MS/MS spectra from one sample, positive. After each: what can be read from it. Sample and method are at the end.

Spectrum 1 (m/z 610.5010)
184.0722 : 0.07
277.2161 : 0.04
279.2315 : 0.12 (C18H31O2+)
389.3405 : 0.09 (C26H45O2+)
401.3471 : 0.05
403.3597 : 0.09 (C27H47O2+)
435.3495 : 0.10 (C27H47O4+ (C9H21NO2 lost))
463.3399 : 0.03
475.3783 : 0.03
510.3561 : 0.09
511.3577 : 0.21
521.4326 : 0.03
523.3632 : 0.06
539.4440 : 0.09
557.4573 : 0.45 (C36H61O4+ (2 H2O + NH3 lost))
575.4678 : 1.00 (C36H63O5+ (H2O + NH3 lost))
593.4768 : 0.67 (C36H65O6+ (NH3 lost))
610.5028 : 0.34 (C36H68NO6+ precursor)
Call: Likely formula C36H64O6 ([M+NH4]+, ion C36H68NO6+). Observed at 110 s.

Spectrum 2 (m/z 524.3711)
60.0840 : 0.01
86.0981 : 0.03
104.1081 : 0.14 (C5H14NO+)
125.0000 : 0.05 (C2H6O4P+)
163.0162 : 0.01
166.0627 : 0.02 (C5H13NO3P+)
184.0729 : 0.47 (C5H15NO4P+)
198.0882 : 0.01
258.1097 : 0.03 (C8H21NO6P+)
341.3058 : 0.06 (C21H41O3+ (C5H14NO4P lost))
447.2852 : 0.02
506.3602 : 0.38 (C26H53NO6P+ (H2O lost))
522.6997 : 0.02
524.3693 : 1.00 (C26H55NO7P+ precursor)
Call: Lipid: LPC 18:0 (C26H54NO7P, [M+H]+). Observed at 140 s.

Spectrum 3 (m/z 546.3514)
86.0979 : 0.02
104.1080 : 0.12 (C5H14NO+)
146.9819 : 0.06 (C2H5NaO4P+)
341.3061 : 0.10 (C21H41O3+)
443.2537 : 0.03 (C21H41NaO6P+ (C5H13NO lost))
487.2795 : 0.98 (C23H45NaO7P+ (C3H9N lost))
544.6152 : 0.02
546.3521 : 1.00 (C26H54NNaO7P+ precursor)
Call: C26H54NO7P, seen as [M+Na]+: LPC 18:0. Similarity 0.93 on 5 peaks. Observed at 143 s.

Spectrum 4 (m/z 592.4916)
171.1012 : 0.03
265.2152 : 0.02
279.2296 : 0.07
293.2578 : 0.03
387.3564 : 0.05
389.3399 : 0.11
403.3584 : 0.13 (C27H47O2+ (C9H19NO3 lost))
415.3538 : 0.03
417.3392 : 0.04
433.3642 : 0.04
461.3511 : 0.05
475.3801 : 0.07 (C30H51O4+ (C6H15NO lost))
521.4393 : 0.07 (C36H57O2+ (H9NO3 lost))
534.3512 : 0.04
539.4431 : 0.16
557.4572 : 1.00 (C36H61O4+ (H2O + NH3 lost))
575.4678 : 0.82 (C36H63O5+ (NH3 lost))
592.4846 : 0.41
Call: Likely formula C36H62O5 ([M+NH4]+, ion C36H66NO5+). Observed at 162 s.

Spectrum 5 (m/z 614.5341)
111.1162 : 0.03
125.1351 : 0.02
151.1108 : 0.03
155.1079 : 0.03
179.1437 : 0.03
193.1585 : 0.03
207.1732 : 0.03
245.2266 : 0.15 (C18H29+)
263.2360 : 0.28
281.2474 : 1.00 (C18H33O2+)
299.2578 : 0.26 (C18H35O3+)
317.2695 : 0.60 (C18H37O4+)
437.4016 : 0.02
561.4714 : 0.03
561.4955 : 0.04
579.4966 : 0.29 (C36H67O5+ (H2O + NH3 lost))
597.5071 : 0.33 (C36H69O6+ (NH3 lost))
614.5322 : 0.22 (C36H72NO6+ precursor)
Call: Likely formula C36H68O6 ([M+NH4]+, ion C36H72NO6+). Observed at 169 s.

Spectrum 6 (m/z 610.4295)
141.0182 : 0.01
151.0751 : 0.28 (C9H11O2+)
175.0735 : 0.03
194.0664 : 0.01
217.0864 : 0.01
247.0985 : 0.01
291.0839 : 0.01
355.0649 : 0.01
417.3735 : 0.76 (C28H49O2+ (C6H11NO6 lost))
441.3736 : 0.04 (C30H49O2+ (C4H11NO6 lost))
482.3741 : 0.11 (C32H50O3+•)
513.3893 : 0.02
539.3558 : 0.01
557.3834 : 0.22 (C34H53O6+ (2 H2O + NH3 lost))
575.3920 : 0.01
575.4979 : 0.01
593.4045 : 0.04 (C34H57O8+ (NH3 lost))
610.4314 : 1.00 (C34H60NO8+ precursor)
Call: Likely formula C34H56O8 ([M+NH4]+, ion C34H60NO8+). Class: Prenol lipids. Observed at 177 s.
Structure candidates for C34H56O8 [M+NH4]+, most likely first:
- 0.19 Cc1c(OC2OC(C(=O)O)C(O)C(O)C2O)cc2c(c1C)OC(C)(CCCC(C)CCCC(C)CCCC(C)C)CC2 (in silico)
- 0.81 not listed

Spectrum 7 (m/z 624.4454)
141.0173 : 0.01
165.0908 : 0.37 (C10H13O2+)
341.1228 : 0.02
429.3769 : 0.02
431.3879 : 1.00 (C29H51O2+ (C6H11NO6 lost))
607.4232 : 0.11 (C35H59O8+ (NH3 lost))
624.4458 : 0.49 (C35H62NO8+ precursor)
Call: Likely formula C35H58O8 ([M+NH4]+, ion C35H62NO8+). Class: Prenol lipids. Observed at 187 s.
Structure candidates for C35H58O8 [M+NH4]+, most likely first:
- 0.23 Cc1c(C)c2c(c(C)c1OC1OC(C(=O)O)C(O)C(O)C1O)CCC(C)(CCCC(C)CCCC(C)CCCC(C)C)O2 (in silico)
- 0.77 not listed

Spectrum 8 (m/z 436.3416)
57.0748 : 0.01
71.0917 : 0.02
83.0880 : 0.03
84.0789 : 0.01
100.1132 : 0.09
113.1352 : 0.03
121.0271 : 0.01
149.0233 : 0.71 (C8H5O3+)
167.0361 : 0.07
226.1568 : 0.02
261.1444 : 0.01
261.1528 : 0.04
279.1592 : 0.10 (C16H23O4+ (C10H23N lost))
337.2273 : 0.02
352.1920 : 0.02
391.2845 : 0.65 (C24H39O4+ (C2H7N lost))
419.3052 : 0.02
436.3418 : 1.00 (C26H46NO4+ precursor)
Call: Likely formula C26H42O4 ([M+NH4]+, ion C26H46NO4+). Observed at 224 s.

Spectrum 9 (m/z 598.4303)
317.1672 : 0.01
405.3727 : 1.00 (C27H49O2+ (C6H11NO6 lost))
429.3746 : 0.04 (C29H49O2+ (C4H11NO6 lost))
434.2967 : 0.03
447.3705 : 0.04
471.3790 : 0.06
499.3745 : 0.02
501.3866 : 0.02
509.3600 : 0.04
527.4664 : 0.01
545.3484 : 0.02
545.3833 : 0.11 (C33H53O6+ (2 H2O + NH3 lost))
545.4866 : 0.11
563.5093 : 0.05
581.3916 : 0.02
581.4045 : 0.08 (C33H57O8+ (NH3 lost))
581.5109 : 0.15
598.4291 : 0.65 (C33H60NO8+ precursor)
Call: Likely formula C33H56O8 ([M+NH4]+, ion C33H60NO8+). Observed at 233 s.
Structure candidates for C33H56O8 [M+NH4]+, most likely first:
- 0.21 CCCCCCCCCCCCCCCCCCCCCc1cc(O)cc(OC2OC(C(=O)O)C(O)C(O)C2O)c1 (in silico)
- 0.79 not listed

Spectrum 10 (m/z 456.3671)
95.0870 : 0.02
127.0752 : 0.05 (C7H11O2+)
135.1170 : 0.03
177.1640 : 0.02
289.2908 : 0.04
315.3031 : 0.17
317.3237 : 0.06
333.3156 : 0.34 (C23H41O+ (C3H9NO4 lost))
335.3298 : 0.05 (C23H43O+ (C3H7NO4 lost))
343.2965 : 0.03
351.3264 : 0.49 (C23H43O2+ (C3H7NO3 lost))
361.3119 : 0.16 (C24H41O2+ (C2H9NO3 lost))
377.3413 : 0.04 (C25H45O2+ (CH5NO3 lost))
379.3179 : 0.09
395.3542 : 0.09 (C25H47O3+ (CH3NO2 lost))
421.3320 : 0.09 (C26H45O4+ (H2O + NH3 lost))
439.3425 : 1.00 (C26H47O5+ (NH3 lost))
456.3679 : 0.55 (C26H50NO5+ precursor)
Call: Likely formula C26H46O5 ([M+NH4]+, ion C26H50NO5+). Observed at 235 s.
Structure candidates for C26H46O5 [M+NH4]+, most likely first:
- 0.46 CCCCCCCCCCCCCCCCCC=C1CC(CO)(COC(C)=O)OC1=O
- 0.54 not listed

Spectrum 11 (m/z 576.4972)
81.0727 : 0.02
95.0878 : 0.03
137.1326 : 0.02
151.1492 : 0.02
173.1328 : 0.02
209.1521 : 0.02
223.1693 : 0.02
243.2149 : 0.02
261.2224 : 0.03
279.2318 : 0.68 (C18H31O2+)
305.2498 : 0.02
375.3262 : 0.03
417.3754 : 0.02
447.3443 : 0.05
523.4470 : 0.06
541.4604 : 0.14 (C36H61O3+ (H2O + NH3 lost))
559.4722 : 1.00 (C36H63O4+ (NH3 lost))
576.4977 : 0.83 (C36H66NO4+ precursor)
Call: Likely formula C36H62O4 ([M+NH4]+, ion C36H66NO4+). Observed at 236 s.

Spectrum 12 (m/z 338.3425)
55.0575 : 0.02
57.0723 : 0.02
69.0719 : 0.04
81.0711 : 0.02 (C6H9+)
83.0870 : 0.03
95.0856 : 0.02 (C7H11+)
97.1019 : 0.03 (C7H13+)
109.1004 : 0.02
111.1178 : 0.02 (C8H15+)
121.1015 : 0.03 (C9H13+)
135.1170 : 0.04 (C10H15+)
142.1219 : 0.01
149.1329 : 0.03 (C11H17+ (C11H27NO lost))
163.1478 : 0.02 (C12H19+ (C10H25NO lost))
254.2483 : 0.02 (C16H32NO+ (C6H12 lost))
303.3053 : 0.13 (C22H39+ (H2O + NH3 lost))
321.3161 : 0.21 (C22H41O+ (NH3 lost))
338.3421 : 1.00 (C22H44NO+ precursor)
Call: Composition C22H44NO+; not identified further. Observed at 266 s.

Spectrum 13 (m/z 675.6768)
184.0730 : 0.08
185.0763 : 0.03
186.0780 : 0.01
303.3042 : 0.06 (C22H39+)
321.3157 : 0.11 (C22H41O+)
338.3420 : 1.00 (C22H44NO+)
675.6755 : 0.31 (C44H87N2O2+ precursor)
Call: Composition C44H87N2O2+; not identified further. Observed at 267 s.

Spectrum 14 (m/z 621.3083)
213.1649 : 0.02 (C16H21+)
215.1395 : 0.03
223.0490 : 0.05 (C4H17O6P2+)
241.0688 : 0.02
244.9986 : 0.02 (C5H11O7P2+)
271.2094 : 0.03
279.1168 : 0.08
297.1274 : 0.02
335.1725 : 0.05
335.1894 : 0.02 (C16H33O3P2+)
377.0818 : 0.01
433.1542 : 0.02 (C19H31O7P2+ (C14H20 lost))
453.1235 : 0.11 (C21H27O7P2+ (C12H24 lost))
509.1885 : 0.27 (C25H35O7P2+ (C8H16 lost))
526.2193 : 0.03
561.3576 : 0.01
565.2499 : 0.20 (C29H43O7P2+ (C4H8 lost))
621.3113 : 1.00 (C33H51O7P2+ precursor)
Call: Likely formula C33H50O7P2 ([M+H]+, ion C33H51O7P2+). Class: Benzene and substituted derivatives. Observed at 283 s.
Structure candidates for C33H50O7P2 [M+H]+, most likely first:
- 0.30 CC(C)(C)c1ccc(OP2OCC3(CO2)COP(=O)(Oc2ccc(C(C)(C)C)cc2C(C)(C)C)OC3)c(C(C)(C)C)c1
- 0.04 CC(C)(C)c1ccc(OP2(=O)OCC3(CO2)COP(=O)(c2ccc(C(C)(C)C)cc2C(C)(C)C)OC3)c(C(C)(C)C)c1 (in silico)
- 0.66 not listed

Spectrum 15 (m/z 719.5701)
184.0730 : 0.41 (C5H15NO4P+)
437.3164 : 0.01
447.3329 : 0.02
465.3419 : 0.28
701.5549 : 0.07
719.5668 : 1.00 (C39H80N2O7P+ precursor)
Call: Likely formula C39H79N2O7P ([M+H]+, ion C39H80N2O7P+). Observed at 289 s.

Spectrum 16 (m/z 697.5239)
146.9810 : 0.01
474.4673 : 0.01
492.4774 : 0.01
514.4595 : 0.22 (C32H61NNaO2+ (C5H14NO4P lost))
638.4523 : 0.37 (C34H66NNaO6P+ (C3H9N lost))
695.3024 : 0.01
697.5256 : 1.00 (C37H75N2NaO6P+ precursor)
Call: [M+Na]+ of SM 32:1;O2, C37H75N2O6P. Observed at 301 s.

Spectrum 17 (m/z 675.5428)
86.0979 : 0.03
125.0000 : 0.07 (C2H6O4P+)
166.0626 : 0.01
184.0728 : 0.92 (C5H15NO4P+)
474.4666 : 0.01
598.4581 : 0.01
657.5302 : 0.11
673.3865 : 0.04
675.5398 : 1.00 (C37H76N2O6P+ precursor)
Call: SM 32:1;O2, C37H75N2O6P, [M+H]+; sphingomyelin by its class-specific fragments. Observed at 303 s.

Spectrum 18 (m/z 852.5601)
184.0732 : 0.01
319.2627 : 0.01
575.5029 : 1.00 (C37H67O4+)
817.5750 : 0.01
834.5568 : 0.01
834.5969 : 0.01
835.5326 : 0.14 (C43H80O13P+ (NH3 lost))
852.5522 : 0.26 (C43H83NO13P+ precursor)
Call: Lipid: PI 34:2 (C43H79O13P, [M+NH4]+). Observed at 317 s.

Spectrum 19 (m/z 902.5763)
339.2884 : 0.07 (C21H39O3+)
625.5184 : 1.00
885.5479 : 0.15 (C47H82O13P+ (NH3 lost))
902.5671 : 0.18 (C47H85NO13P+ precursor)
Call: Likely formula C47H81O13P ([M+NH4]+, ion C47H85NO13P+). Class: Glycerophospholipids. Observed at 325 s.

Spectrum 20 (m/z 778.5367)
184.0739 : 0.21 (C5H15NO4P+)
266.9993 : 0.01
281.0522 : 0.02
283.0473 : 0.01
341.0191 : 0.01
343.0166 : 0.01
355.0699 : 0.03
356.0714 : 0.01
357.0688 : 0.03
371.1019 : 0.02
372.1027 : 0.01
373.0985 : 0.02
429.0937 : 0.01
431.0874 : 0.02
447.1183 : 0.01
505.1106 : 0.01
743.1855 : 0.02
778.5371 : 1.00 (C44H77NO8P+ precursor)
Call: phosphatidylcholine; PC 36:6; C44H76NO8P; [M+H]+. Sum composition; the individual chains are not resolved. Observed at 327 s.

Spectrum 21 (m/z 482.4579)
89.0639 : 0.11
100.1137 : 0.10
252.2770 : 0.06
264.2677 : 1.00 (C18H34N+)
282.2818 : 0.04
283.1853 : 0.08
297.1548 : 0.02
383.3204 : 0.20
405.3649 : 0.08
446.4241 : 0.13
464.4355 : 0.53
464.4592 : 0.46
465.3787 : 0.05
482.4554 : 0.11 (C30H60NO3+ precursor)
Call: Cer 18:1;O2/12:0, C30H59NO3, [M+H]+; ceramide by its class-specific fragments. Double-bond positions are not determined. Observed at 328 s.

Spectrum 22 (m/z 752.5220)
146.9821 : 0.01 (C2H5NaO4P+)
184.0736 : 0.01
547.4711 : 0.03
569.4532 : 0.11
693.4448 : 0.15 (C37H67NaO8P+ (C3H9N lost))
752.5208 : 1.00 (C40H76NNaO8P+ precursor)
Call: Likely formula C40H76NO8P ([M+Na]+, ion C40H76NNaO8P+). Class: Glycerophospholipids. Observed at 336 s.

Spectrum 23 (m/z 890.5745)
327.2906 : 0.05 (C20H39O3+)
613.5162 : 1.00
830.4838 : 0.01
832.5751 : 0.08 (C44H83NO11P+ (C2H2O2 lost))
873.5487 : 0.14 (C46H82O13P+ (NH3 lost))
890.5709 : 0.32 (C46H85NO13P+ precursor)
Call: PI 37:4, C46H81O13P, [M+NH4]+; phosphatidylinositol by its class-specific fragments. Sum composition; the individual chains are not resolved. Observed at 337 s.

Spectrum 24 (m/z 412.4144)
55.0562 : 0.01
83.0881 : 0.01
100.1125 : 0.11 (C6H14N+)
212.2378 : 0.26 (C14H30N+)
227.2003 : 0.18 (C14H27O2+ (C12H27N lost))
230.2462 : 0.10
395.3646 : 0.01
412.4145 : 1.00 (C26H54NO2+ precursor)
Call: Likely formula C26H53NO2 ([M+H]+, ion C26H54NO2+). Observed at 340 s.
Structure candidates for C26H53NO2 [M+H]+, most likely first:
- 0.18 N-dodecyl-N-(2-hydroxyethyl)dodecanamide, CCCCCCCCCCCCN(CCO)C(=O)CCCCCCCCCCC
- 0.05 CCCCCCCCCCCCNCCOC(=O)CCCCCCCCCCC (in silico)
- 0.77 not listed

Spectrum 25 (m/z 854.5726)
184.0722 : 0.07
476.3097 : 0.01
577.5181 : 1.00 (C37H69O4+)
794.5023 : 0.04
795.4871 : 0.02
837.5457 : 0.11
Call: PI 34:1, C43H81O13P, [M+NH4]+; phosphatidylinositol by its class-specific fragments. Observed at 342 s.

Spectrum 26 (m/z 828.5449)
146.9837 : 0.01
184.0738 : 0.02
623.5089 : 0.01
645.4851 : 0.17
745.5566 : 0.01
769.4756 : 0.15 (C43H71NaO8P+ (C3H9N lost))
770.5574 : 0.01
828.5510 : 1.00 (C46H80NNaO8P+ precursor)
Call: Likely formula C46H80NO8P ([M+Na]+, ion C46H80NNaO8P+). Observed at 354 s.

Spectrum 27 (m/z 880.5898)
603.5344 : 1.00 (C39H71O4+)
863.5627 : 0.12 (C45H84O13P+ (NH3 lost))
880.5847 : 0.19 (C45H87NO13P+ precursor)
Call: Likely formula C45H83O13P ([M+NH4]+, ion C45H87NO13P+). Observed at 355 s.

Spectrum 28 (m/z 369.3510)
81.0716 : 0.04
95.0868 : 0.04
109.1029 : 0.04
119.0869 : 0.04
121.1024 : 0.03 (C9H13+)
133.1023 : 0.04 (C10H13+)
135.1165 : 0.08 (C10H15+)
147.1176 : 0.12 (C11H15+)
149.1328 : 0.04 (C11H17+)
161.1332 : 0.12 (C12H17+)
175.1489 : 0.05 (C13H19+ (C14H26 lost))
189.1642 : 0.03 (C14H21+ (C13H24 lost))
203.1795 : 0.03 (C15H23+ (C12H22 lost))
215.1799 : 0.04 (C16H23+ (C11H22 lost))
243.2102 : 0.04 (C18H27+ (C9H18 lost))
259.2429 : 0.04 (C19H31+ (C8H14 lost))
287.2735 : 0.03 (C21H35+ (C6H10 lost))
369.3529 : 1.00 (C27H45+ precursor)
Call: Composition C27H45+; not identified further. Observed at 356 s.

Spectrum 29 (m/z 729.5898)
86.0986 : 0.03
104.1085 : 0.01
125.0008 : 0.09 (C2H6O4P+)
166.0639 : 0.02
184.0735 : 0.83 (C5H15NO4P+)
184.9634 : 0.03
185.1685 : 0.01
262.2529 : 0.01
528.5157 : 0.01
652.5034 : 0.01
711.5805 : 0.14 (C41H80N2O5P+ (H2O lost))
727.2631 : 0.05
729.5878 : 1.00 (C41H82N2O6P+ precursor)
Call: [M+H]+ of SM 36:2;O2, C41H81N2O6P (rule-based lipid annotation). Observed at 356 s.

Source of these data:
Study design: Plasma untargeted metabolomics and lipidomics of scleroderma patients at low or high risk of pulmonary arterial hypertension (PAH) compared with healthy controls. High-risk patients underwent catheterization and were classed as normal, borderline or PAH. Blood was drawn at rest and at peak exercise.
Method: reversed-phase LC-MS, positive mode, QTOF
Run type: pooled QC
Data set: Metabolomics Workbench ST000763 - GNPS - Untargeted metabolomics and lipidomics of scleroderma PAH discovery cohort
